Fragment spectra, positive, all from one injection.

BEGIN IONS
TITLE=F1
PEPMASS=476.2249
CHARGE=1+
417.1522 93 C22H25O8+
222.0839 121
221.0808 999 C12H13O4+
201.1236 45
177.0544 56 C10H9O3+
129.1022 51
120.0807 49 C8H10N+
110.0712 50
86.0965 291 C5H12N+
84.0808 49 C5H10N+
72.0810 147 C4H10N+
70.0654 167 C4H8N+
END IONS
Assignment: Ion formula C25H34NO8+; adduct and structure open. Confidence 0.94. Elutes at 127 s.

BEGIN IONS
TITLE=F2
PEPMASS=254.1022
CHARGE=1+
179.0701 283 C10H11O3+
138.0630 90
137.0596 999 C8H9O2+
76.0395 154 C2H6NO2+
END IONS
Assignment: Ion C12H16NO5+, likely [M+H]+ of C12H15NO5; structure open. Class: Carboxylic acids and derivatives. Confidence 0.97. Elutes at 100 s.
Structure candidates for C12H15NO5 [M+H]+, most likely first: 2-[3-(4-hydroxy-3-methoxyphenyl)propanoylamino]acetic acid, COc1cc(CCC(=O)NCC(=O)O)ccc1O (in silico): 0.15 | not listed: 0.85

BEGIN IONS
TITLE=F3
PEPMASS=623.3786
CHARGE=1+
398.2116 201
397.2078 999 C18H29N4O6+
301.1566 83
300.1544 625 C13H22N3O5+
227.1755 56 C12H23N2O2+
217.1184 81
203.1022 437 C8H15N2O4+
199.1807 76 C11H23N2O+
195.1130 157 C10H15N2O2+
167.1181 82 C9H15N2O+
126.0549 328 C6H8NO2+
120.0805 45 C8H10N+
98.0600 219 C5H8NO+
86.0964 253 C5H12N+
72.0810 106 C4H10N+
70.0654 716 C4H8N+
END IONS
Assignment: Ion C30H51N6O8+, likely [M+H]+ of C30H50N6O8; structure open. Class: Polypeptides. Confidence 0.96. Elutes at 123 s.

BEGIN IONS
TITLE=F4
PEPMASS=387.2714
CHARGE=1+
387.2710 521 C17H35N6O4+ precursor
274.1871 57 C11H24N5O3+
257.1608 44 C11H21N4O3+
216.1411 75
215.1390 703 C10H19N2O3+
211.1566 100
187.1074 51 C8H15N2O3+
169.1339 99 C9H17N2O+
157.1086 64 C6H13N4O+
132.1019 56 C6H14NO2+
129.1016 87 C6H13N2O+
112.0867 77 C5H10N3+
88.0393 67 C3H6NO2+
87.0553 73 C3H7N2O+
86.0964 253 C5H12N+
84.0807 101 C5H10N+
74.0603 73 C3H8NO+
72.0810 159 C4H10N+
71.0688 46
70.0654 999 C4H8N+
60.0561 70
END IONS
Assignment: Ion C17H35N6O4+, likely [M+H]+ of C17H34N6O4; structure open. Class: Polypeptides. Confidence 0.95. Elutes at 40 s.

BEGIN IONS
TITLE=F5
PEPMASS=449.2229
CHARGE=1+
287.0739 51
246.1446 434 C10H20N3O4+
229.1179 284 C10H17N2O4+
228.1334 45 C10H18N3O3+
212.0915 228 C10H14NO4+
204.0866 178 C8H14NO5+
201.1232 45 C9H17N2O3+
200.1390 137 C9H18N3O2+
187.1076 127 C8H15N2O3+
186.0760 40 C8H12NO4+
183.1124 49 C9H15N2O2+
169.0971 135 C8H13N2O2+
166.0861 184 C9H12NO2+
141.1021 50 C7H13N2O+
138.0549 131 C7H8NO2+
132.1016 95 C6H14NO2+
129.1024 94 C6H13N2O+
127.0580 100
126.0548 999 C6H8NO2+
110.0711 42 C5H8N3+
87.0553 93 C3H7N2O+
86.0965 399 C5H12N+
84.0808 123 C5H10N+
84.0445 348 C4H6NO+
74.0602 53 C3H8NO+
72.0811 207 C4H10N+
70.0654 279 C4H8N+
END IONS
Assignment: Ion C18H33N4O9+, likely [M+H]+ of C18H32N4O9; structure open. Confidence 0.95. Elutes at 38 s.
Structure candidates for C18H32N4O9 [M+H]+, most likely first: CCC(C)C(NC(=O)C(N)CC(=O)NC1OC(CO)C(O)C(O)C1NC(C)=O)C(=O)O (in silico): 0.09 | CC(=O)NC1C(NC(=O)CC(N)C(=O)NC(CC(C)C)C(=O)O)OC(CO)C(O)C1O (in silico): 0.03 | not listed: 0.88

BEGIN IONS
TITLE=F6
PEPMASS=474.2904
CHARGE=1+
474.2939 577 C21H40N5O7+ precursor
456.1599 56
456.0984 48
438.0903 43
388.3969 52
247.1289 65 C10H19N2O5+
246.1807 214 C11H24N3O3+
245.1136 84 C10H17N2O5+
245.0751 47
229.1181 454 C10H17N2O4+
201.1231 999 C9H17N2O3+
185.1999 47
185.0922 90 C8H13N2O3+
184.9312 48
183.1124 94 C9H15N2O2+
148.0603 51 C5H10NO4+
147.1125 507 C6H15N2O2+
141.1027 49 C7H13N2O+
130.0861 453 C6H12NO2+
129.1021 350 C6H13N2O+
86.0964 464 C5H12N+
84.0808 257 C5H10N+
72.0810 895 C4H10N+
70.0655 472 C4H8N+
END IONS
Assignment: Ion C21H40N5O7+, likely [M+H]+ of C21H39N5O7; structure open. Class: Polypeptides. Confidence 0.97. Elutes at 40 s.

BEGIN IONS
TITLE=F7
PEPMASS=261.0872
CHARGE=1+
261.0867 672 C13H13N2O4+ precursor
243.0763 185 C13H11N2O3+
201.0656 243 C11H9N2O2+
190.0500 172 C10H8NO3+
189.0731 127
188.0705 999 C11H10NO2+
172.0392 482 C10H6NO2+
170.0599 618 C11H8NO+
145.0761 248 C9H9N2+
144.0444 129 C9H6NO+
142.0651 58 C10H8N+
132.1016 187
130.0863 148
129.1020 92
126.0548 124 C6H8NO2+
120.0807 114 C8H10N+
104.0527 56
102.0550 62 C4H8NO2+
98.0601 254 C5H8NO+
86.0964 436
84.0809 137
84.0443 61 C4H6NO+
74.0239 62 C2H4NO2+
72.0809 106
70.0654 173 C4H8N+
60.0447 77 C2H6NO+
END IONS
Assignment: Ion C13H13N2O4+, likely [M+H]+ of C13H12N2O4; structure open. Confidence 0.82. Elutes at 103 s.

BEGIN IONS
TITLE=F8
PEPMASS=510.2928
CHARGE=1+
510.2856 67
397.2086 184 C18H29N4O6+
329.1475 46
301.1577 67
300.1545 677 C13H22N3O5+
230.0768 51 C8H12N3O5+
211.1441 205 C11H19N2O2+
203.1022 288 C8H15N2O4+
195.1119 44 C10H15N2O2+
183.1488 297 C10H19N2O+
126.0550 188 C6H8NO2+
120.0806 53 C8H10N+
98.0598 162 C5H8NO+
86.0964 213 C5H12N+
72.0810 43 C4H10N+
70.0654 999 C4H8N+
END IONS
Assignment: Ion C24H40N5O7+, likely [M+H]+ of C24H39N5O7; structure open. Class: Polypeptides. Confidence 0.94. Elutes at 77 s.

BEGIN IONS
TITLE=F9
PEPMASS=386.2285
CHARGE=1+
386.2283 999 C18H32N3O6+ precursor
342.2392 20 C17H32N3O4+
341.2271 51
340.2227 225 C17H30N3O4+
229.1544 82 C11H21N2O3+
217.1181 63 C9H17N2O4+
156.0767 180 C6H10N3O2+
129.1022 32 C6H13N2O+
113.0705 19 C5H9N2O+
112.0867 72 C5H10N3+
111.0747 21
110.0712 383 C5H8N3+
95.0604 64 C5H7N2+
86.0964 65 C5H12N+
84.0807 28 C5H10N+
84.0444 18 C4H6NO+
83.0603 24 C4H7N2+
72.0809 54 C4H10N+
70.0654 174 C4H8N+
END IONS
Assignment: Best ion formula, uncertain: C18H32N3O6+. Class: Carboxylic acids and derivatives. Confidence 0.89. Elutes at 94 s.

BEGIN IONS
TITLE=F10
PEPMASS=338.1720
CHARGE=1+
302.1011 76
301.1182 59
278.1480 61
239.1024 228 C11H15N2O4+
229.0974 123 C13H13N2O2+
193.0972 127 C10H13N2O2+
191.1179 77 C11H15N2O+
188.0703 138 C11H10NO2+
188.0553 70 C7H10NO5+
182.0812 397 C9H12NO3+
166.0862 178 C9H12NO2+
165.0549 233 C9H9O3+
157.0973 202 C7H13N2O2+
146.0602 84 C9H8NO+
136.0756 333 C8H10NO+
130.0853 43 C6H12NO2+
129.1022 576 C6H13N2O+
127.0863 137 C6H11N2O+
127.0501 101 C5H7N2O2+
120.0807 387 C8H10N+
86.0965 193 C5H12N+
84.0811 123 C5H10N+
84.0444 56 C4H6NO+
72.0810 999 C4H10N+
70.0654 155 C4H8N+
60.0561 247
55.0547 62 C4H7+
END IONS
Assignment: Ion C16H24N3O5+, likely [M+H]+ of C16H23N3O5; structure open. Confidence 0.97. Elutes at 63 s.

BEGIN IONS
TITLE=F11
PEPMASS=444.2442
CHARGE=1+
444.2434 75 C19H34N5O7+ precursor
243.1334 91 C11H19N2O4+
242.1491 188 C11H20N3O3+
229.1542 384 C11H21N2O3+
226.1185 89 C10H16N3O3+
213.1593 55 C11H21N2O2+
201.1235 106 C9H17N2O3+
197.1274 101 C10H17N2O2+
187.1442 132 C9H19N2O2+
185.1647 64 C10H21N2O+
185.0919 114 C8H13N2O3+
157.0969 217 C7H13N2O2+
132.1020 64 C6H14NO2+
129.1021 178 C6H13N2O+
129.0657 54 C5H9N2O2+
110.0713 54 C5H8N3+
101.0709 367 C4H9N2O+
86.0965 501 C5H12N+
84.0809 159 C5H10N+
84.0444 200 C4H6NO+
74.0603 69 C3H8NO+
72.0810 363 C4H10N+
70.0654 999 C4H8N+
60.0448 74 C2H6NO+
END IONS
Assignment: Ion C19H34N5O7+, likely [M+H]+ of C19H33N5O7; structure open. Confidence 0.92. Elutes at 101 s.

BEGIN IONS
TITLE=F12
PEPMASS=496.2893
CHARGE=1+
496.2872 138 C22H38N7O6+ precursor
365.1919 67 C16H25N6O4+
347.1829 106 C16H23N6O3+
253.1122 50
252.1088 361 C10H14N5O3+
251.1503 82 C12H19N4O2+
235.0825 126 C10H11N4O3+
228.1343 79 C10H18N3O3+
223.1551 132 C11H19N4O+
207.0872 144
200.1391 162 C9H18N3O2+
178.1337 45 C10H16N3+
129.1021 43 C6H13N2O+
111.0746 44
110.0712 999 C5H8N3+
86.0964 260 C5H12N+
84.0807 61 C5H10N+
84.0444 43 C4H6NO+
72.0812 87 C4H10N+
70.0654 137 C4H8N+
END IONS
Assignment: Ion C22H38N7O6+, likely [M+H]+ of C22H37N7O6; structure open. Class: Polypeptides. Confidence 0.97. Elutes at 111 s.

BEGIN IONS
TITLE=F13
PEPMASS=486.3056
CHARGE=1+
486.3028 999 C21H40N7O6+ precursor
272.1711 154 C11H22N5O3+
256.1475 57
255.1460 377 C11H19N4O3+
212.1392 94 C10H18N3O2+
187.1438 386 C9H19N2O2+
175.1190 238 C6H15N4O2+
166.0861 60 C9H12NO2+
158.0923 129 C6H12N3O2+
140.0815 177 C6H10N3O+
129.1019 138 C6H13N2O+
120.0806 78 C8H10N+
116.0705 60 C5H10NO2+
115.0865 148 C5H11N2O+
112.0867 85 C5H10N3+
110.0712 94 C5H8N3+
101.0708 57 C4H9N2O+
86.0965 155 C5H12N+
84.0809 126 C5H10N+
74.0602 62 C3H8NO+
72.0810 100 C4H10N+
70.0654 798 C4H8N+
END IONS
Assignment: Ion C21H40N7O6+, likely [M+H]+ of C21H39N7O6; structure open. Class: Polypeptides. Confidence 0.97. Elutes at 34 s.

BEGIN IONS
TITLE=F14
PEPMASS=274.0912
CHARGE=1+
228.0980 169
214.0695 93
197.0443 347 C9H9O5+
196.0600 119 C9H10NO4+
193.0015 129
187.1076 99
179.0339 183 C9H7O4+
178.0497 93 C9H8NO3+
175.1189 140
174.9913 273
167.0338 466 C8H7O4+
166.0497 117 C8H8NO3+
159.0279 92 C6H7O5+
151.0389 206 C8H7O3+
150.0565 185
141.0655 95
138.0549 94 C7H8NO2+
130.0498 142 C5H8NO3+
125.0708 123
121.0283 999 C7H5O2+
116.0705 127 C5H10NO2+
114.0549 136 C5H8NO2+
97.0283 122 C5H5O2+
84.0808 254 C5H10N+
84.0444 125 C4H6NO+
72.0811 95 C4H10N+
70.0654 512 C4H8N+
60.0448 190 C2H6NO+
END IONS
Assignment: Ion formula C11H16NO7+; adduct and structure open. Confidence 0.99. Elutes at 20 s.

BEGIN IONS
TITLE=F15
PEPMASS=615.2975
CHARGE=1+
587.0225 45
369.1398 182
339.2023 85
304.6776 42
241.0807 222
231.0968 51 C9H15N2O5+
229.1546 814 C11H21N2O3+
213.0876 48
208.1077 51 C10H14N3O2+
201.1230 58 C9H17N2O3+
181.0968 60 C9H13N2O2+
132.1018 174 C6H14NO2+
129.1018 186 C6H13N2O+
129.0658 58 C5H9N2O2+
110.0710 73 C5H8N3+
102.0548 89 C4H8NO2+
101.0709 726 C4H9N2O+
86.0963 277 C5H12N+
84.0807 186 C5H10N+
84.0444 472 C4H6NO+
74.0605 47 C3H8NO+
72.0811 77 C4H10N+
70.0654 999 C4H8N+
END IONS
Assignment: Ion C26H43N6O11+, likely [M+H]+ of C26H42N6O11; structure open. Confidence 0.91. Elutes at 104 s.

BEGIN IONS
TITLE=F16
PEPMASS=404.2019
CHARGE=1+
290.1701 51 C12H24N3O5+
257.1490 50 C12H21N2O4+
241.0813 119 C10H13N2O5+
231.0974 119 C9H15N2O5+
215.1391 128 C10H19N2O3+
213.0869 78 C9H13N2O4+
197.1280 83 C10H17N2O2+
195.0760 111 C9H11N2O3+
189.1231 67 C8H17N2O3+
187.1440 149 C9H19N2O2+
167.0813 63 C8H11N2O2+
159.0915 52 C10H11N2+
159.0784 58
146.1174 565 C7H16NO2+
143.1176 57 C7H15N2O+
142.1225 65 C8H16NO+
132.1017 76 C6H14NO2+
129.1022 62 C6H13N2O+
129.0656 65 C5H9N2O2+
110.0710 50 C5H8N3+
102.0549 148 C4H8NO2+
87.0995 47
86.0964 999 C5H12N+
84.0808 71 C5H10N+
84.0444 292 C4H6NO+
74.0602 89 C3H8NO+
72.0810 129 C4H10N+
70.0654 321 C4H8N+
END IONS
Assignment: Ion C17H30N3O8+, likely [M+H]+ of C17H29N3O8; structure open. Class: Polypeptides. Confidence 0.96. Elutes at 126 s.
Structure candidates for C17H29N3O8 [M+H]+, most likely first: COC(=O)C(CC(C)C)NC(=O)C(CCC(=O)O)NC(=O)C(N)CCC(=O)O (in silico): 0.16 | CCC(C)C(NC(=O)C(CCC(=O)O)NC(=O)C(N)CCC(=O)O)C(=O)OC (in silico): 0.04 | not listed: 0.80

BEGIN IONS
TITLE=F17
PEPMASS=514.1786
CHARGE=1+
514.1776 171 C21H32N5O6S2+ precursor
469.1560 81 C20H29N4O5S2+
400.1183 91
399.1147 350 C16H23N4O4S2+
372.1212 79
371.1204 219 C15H23N4O3S2+
354.0952 143
298.1205 119 C13H20N3O3S+
257.0415 177
229.1542 121 C11H21N2O3+
229.0455 147
217.0631 87
201.0680 44
199.0531 80
171.0586 316 C7H11N2OS+
169.1333 78 C9H17N2O+
154.0318 106 C7H8NOS+
152.0703 149 C8H10NO2+
126.0370 358 C6H8NS+
124.0755 82 C7H10NO+
116.0705 168 C5H10NO2+
115.0866 104 C5H11N2O+
110.0711 136 C5H8N3+
86.0964 162 C5H12N+
84.0808 133 C5H10N+
84.0445 47 C4H6NO+
72.0810 225 C4H10N+
70.0654 999 C4H8N+
END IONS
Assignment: Ion C21H32N5O6S2+, likely [M+H]+ of C21H31N5O6S2; structure open. Confidence 0.95. Elutes at 102 s.
Structure candidates for C21H31N5O6S2 [M+H]+, most likely first: NC1CSSCC(C(=O)N2CCCC2C(=O)O)NC(=O)C2CCCN2C(=O)C2CCCN2C1=O (in silico): 0.15 | not listed: 0.85

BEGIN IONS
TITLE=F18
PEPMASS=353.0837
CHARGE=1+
259.0740 52 C10H15N2O4S+
182.0810 60 C9H12NO3+
172.0602 142 C7H10NO4+
143.1178 157 C7H15N2O+
136.0755 61 C8H10NO+
134.0268 418 C4H8NO2S+
131.0532 48
130.0497 999 C5H8NO3+
129.1021 78 C6H13N2O+
120.0806 76 C8H10N+
88.0214 186 C3H6NS+
86.0964 327 C5H12N+
84.0807 97 C5H10N+
84.0444 162 C4H6NO+
72.0810 135 C4H10N+
70.0654 100 C4H8N+
61.0110 214 C2H5S+
END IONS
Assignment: Ion C12H21N2O6S2+, likely [M+H]+ of C12H20N2O6S2; structure open. Class: Carboxylic acids and derivatives. Confidence 0.96. Elutes at 108 s.
Structure candidates for C12H20N2O6S2 [M+H]+, most likely first: CSCSCC(NC(=O)CCC(NC(C)=O)C(=O)O)C(=O)O (in silico): 0.17 | not listed: 0.83

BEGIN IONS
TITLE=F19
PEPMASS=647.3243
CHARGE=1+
431.2127 146
329.1808 345
312.1533 57
270.1448 105 C12H20N3O4+
229.1375 63
228.1343 735 C10H18N3O3+
217.1182 458 C9H17N2O4+
211.1075 101 C10H15N2O3+
204.0870 411
200.1391 583 C9H18N3O2+
199.1077 59 C9H15N2O3+
186.0766 60
183.1129 42 C9H15N2O2+
168.0647 60 C8H10NO3+
155.1180 60 C8H15N2O+
138.0547 134 C7H8NO2+
127.0582 52
126.0549 999 C6H8NO2+
116.0705 410 C5H10NO2+
86.0963 232 C5H12N+
84.0808 42 C5H10N+
84.0445 295 C4H6NO+
74.0603 344 C3H8NO+
72.0811 51 C4H10N+
70.0654 136 C4H8N+
END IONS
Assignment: Ion C27H47N6O12+, likely [M+H]+ of C27H46N6O12; structure open. Class: Carboxylic acids and derivatives. Confidence 0.99. Elutes at 95 s.
Structure candidates for C27H46N6O12 [M+H]+, most likely first: CC(=O)NC1C(NC(=O)CC(N)C(=O)NC(CC(C)C)C(=O)NC(C(=O)N2CCCC2C(=O)O)C(C)O)OC(CO)C(O)C1O (in silico): 0.09 | CC(=O)NC1C(OC(C)C(NC(=O)C(CC(C)C)NC(=O)C(N)CC(N)=O)C(=O)N2CCCC2C(=O)O)OC(CO)C(O)C1O (in silico): 0.03 | not listed: 0.88

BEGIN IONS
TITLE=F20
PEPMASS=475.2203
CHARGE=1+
475.2201 130 C20H35N4O7S+ precursor
344.1815 153 C15H26N3O6+
328.1675 148 C15H26N3O3S+
250.1184 117 C12H16N3O3+
247.1286 160 C10H19N2O5+
243.1338 114 C11H19N2O4+
230.1139 112 C9H16N3O4+
229.1194 189 C10H17N2O4+
229.0996 94 C10H17N2O2S+
215.1381 105 C10H19N2O3+
201.1231 158 C9H17N2O3+
201.1050 156 C9H17N2OS+
197.1281 177 C10H17N2O2+
187.1080 349 C8H15N2O3+
183.1124 119 C9H15N2O2+
173.0919 63 C7H13N2O3+
169.1334 278 C9H17N2O+
136.0754 177 C8H10NO+
129.1022 146 C6H13N2O+
110.0711 145 C5H8N3+
104.0526 292 C4H10NS+
102.0546 105 C4H8NO2+
87.0555 60 C3H7N2O+
86.0965 614 C5H12N+
84.0808 210 C5H10N+
84.0444 174 C4H6NO+
72.0810 819 C4H10N+
70.0654 999 C4H8N+
END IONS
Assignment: Ion C20H35N4O7S+, likely [M+H]+ of C20H34N4O7S; structure open. Confidence 0.94. Elutes at 96 s.

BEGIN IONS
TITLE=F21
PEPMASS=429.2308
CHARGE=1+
280.1164 283
244.1288 45 C10H18N3O4+
234.1116 41 C13H16NO3+
231.0974 112 C9H15N2O5+
230.1131 50 C9H16N3O4+
215.1387 130 C10H19N2O3+
199.1436 46 C10H19N2O2+
188.1105 57
187.1077 999 C8H15N2O3+
171.1496 44 C9H19N2O+
140.0679 45
129.1021 136 C6H13N2O+
110.0712 192 C5H8N3+
86.0965 398 C5H12N+
84.0809 47 C5H10N+
84.0445 48 C4H6NO+
72.0809 213 C4H10N+
70.0654 806 C4H8N+
END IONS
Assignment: Ion C19H33N4O7+, likely [M+H]+ of C19H32N4O7; structure open. Confidence 0.94. Elutes at 42 s.

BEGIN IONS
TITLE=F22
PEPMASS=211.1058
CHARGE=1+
211.1052 731 C8H16N2NaO3+ precursor
195.1230 257
194.0797 42
194.0447 50
175.1188 95
166.0858 121
166.0495 127
152.0703 47 C8H10NO2+
149.0599 175
148.9773 85
133.0858 127 C6H13O3+
129.1021 300 C6H13N2O+
120.0807 999 C8H10N+
113.9637 158
110.0711 147
105.0334 121 C7H5O+
98.0214 249 C2H5NNaO2+
97.9912 42
89.0596 344 C4H9O2+
87.0443 49 C4H7O2+
86.0965 158 C5H12N+
85.0283 47 C4H5O2+
84.9597 85
84.0809 382 C5H10N+
84.0445 200 C4H6NO+
72.0807 61 C4H10N+
70.0654 312 C4H8N+
56.9653 85
END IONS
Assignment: Ion C8H16N2NaO3+, likely [M+Na]+ of C8H16N2O3; structure open. Class: Carboxylic acids and derivatives. Confidence 0.90. Elutes at 36 s.

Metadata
Organism: Mus musculus
Mass spectrometer: Q Exactive
Method: C18 UHPLC, Q Exactive, positive mode
Strain: C57BL/6N
Material: feces
Dataset: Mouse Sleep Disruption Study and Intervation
